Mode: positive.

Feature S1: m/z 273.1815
86.0970;2048 [C5H12N+ (C8H13NO4 lost)] 102.0919;283 145.0972;1066 [C6H13N2O2+ (C7H12O2 lost)] 146.0812;486 [C6H12NO3+ (C7H13NO lost)] 157.0973;1765 [C7H13N2O2+ (C6H12O2 lost)] 213.1599;10000 [C11H21N2O2+ (C2H4O2 lost)] 227.1272;227 241.1558;200
What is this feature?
Likely formula C13H24N2O4 ([M+H]+, ion C13H25N2O4+). Likely class: Carboxylic acids and derivatives. It comes off at 367 s.
Candidates for C13H24N2O4 [M+H]+, with the chance of each: COC(=O)C(CC(C)C)NC(=O)C(CC(C)C)=NO (40%); something else (60%)

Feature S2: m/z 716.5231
79.0552;247 81.0706;1718 [C6H9+] 83.0862;1060 [C6H11+] 93.0704;430 [C7H9+] 95.0861;1776 [C7H11+] 97.1017;972 [C7H13+] 107.0859;359 109.1016;823 [C8H13+] 111.1172;297 121.1015;1019 [C9H13+] 123.1170;320 135.1169;876 [C10H15+] 149.1327;378 237.2209;316 265.2524;334 280.2634;447 [C18H34NO+] 311.2585;240 575.5040;10000 [C37H67O4+ (C2H8NO4P lost)]
Identity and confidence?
Fragments are those of a phosphatidylethanolamine. Mass fits PE 34:2, C39H74NO8P, as [M+H]+. Sum composition; the individual chains are not resolved. It comes off at 374 s.

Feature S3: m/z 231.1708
86.0607;1656 [C4H8NO+ (C7H15NO2 lost)] 86.0971;10000 [C5H12N+ (C6H11NO3 lost)] 118.0865;330 130.0500;260 132.1021;836 [C6H14NO2+ (C5H9NO lost)] 135.1170;878 [C10H15+ (CH8N2O3 lost)] 153.1275;647 [C10H17O+ (CH6N2O2 lost)] 163.1117;218 185.1657;439 [C10H21N2O+ (CH2O2 lost)] 199.1079;1383 231.1701;971 [C11H23N2O3+ (precursor)]
What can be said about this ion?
Likely formula C11H22N2O3 ([M+H]+, ion C11H23N2O3+). Likely class: Carboxylic acids and derivatives. It comes off at 366 s.

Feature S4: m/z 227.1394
86.0606;1721 [C4H8NO+ (C7H11NO2 lost)] 86.0970;6265 [C5H12N+ (C6H7NO3 lost)] 98.0605;377 [C5H8NO+ (C6H11NO2 lost)] 100.0762;1136 [C5H10NO+ (C6H9NO2 lost)] 114.0553;688 [C5H8NO2+ (C6H11NO lost)] 114.0917;746 [C6H12NO+ (C5H7NO2 lost)] 125.0712;202 128.0707;168 136.1121;228 153.1387;581 [C9H17N2+ (C2H2O3 lost)] 154.1227;208 154.1590;482 167.1180;800 [C9H15N2O+ (C2H4O2 lost)] 181.0975;470 [C9H13N2O2+ (C2H6O lost)] 181.1336;1053 [C10H17N2O+ (CH2O2 lost)] 182.1540;730 186.1322;138 195.1134;363 [C10H15N2O2+ (CH4O lost)] 199.1442;925 [C10H19N2O2+ (CO lost)] 199.1806;437 209.1286;314 [C11H17N2O2+ (H2O lost)] 227.1391;10000 [C11H19N2O3+ (precursor)]
What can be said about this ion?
Composition C11H19N2O3+; not identified further. Likely class: Carboxylic acids and derivatives. It comes off at 370 s.

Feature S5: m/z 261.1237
86.0607;1577 [C4H8NO+ (C10H9NO2 lost)] 86.0971;1782 [C5H12N+ (C9H5NO3 lost)] 91.0547;275 107.0495;554 [C7H7O+ (C7H10N2O2 lost)] 114.0552;539 [C5H8NO2+ (C9H9NO lost)] 114.0918;293 120.0811;10000 [C8H10N+ (C6H7NO3 lost)] 136.0759;1274 [C8H10NO+ (C6H7NO2 lost)] 155.0816;249 170.0688;225 170.0949;230 187.1231;887 [C12H15N2+ (C2H2O3 lost)] 188.1434;700 197.1284;622 215.1181;1281 [C13H15N2O+ (CH2O2 lost)] 216.1385;721 233.1290;540 [C13H17N2O2+ (CO lost)] 233.1647;754 243.1127;480 [C14H15N2O2+ (H2O lost)] 261.1238;5303 [C14H17N2O3+ (precursor)]
Annotation?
Composition C14H17N2O3+; not identified further. Likely class: Carboxylic acids and derivatives. It comes off at 369 s.

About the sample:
Organism or sample type: Alteromonas
Mass spectrometer: Q Exactive
Medium: iron-supplemented medium
Method: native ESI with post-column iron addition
Genotype: wild type
Extract: PPL SPE, acidified to pH 2
Title: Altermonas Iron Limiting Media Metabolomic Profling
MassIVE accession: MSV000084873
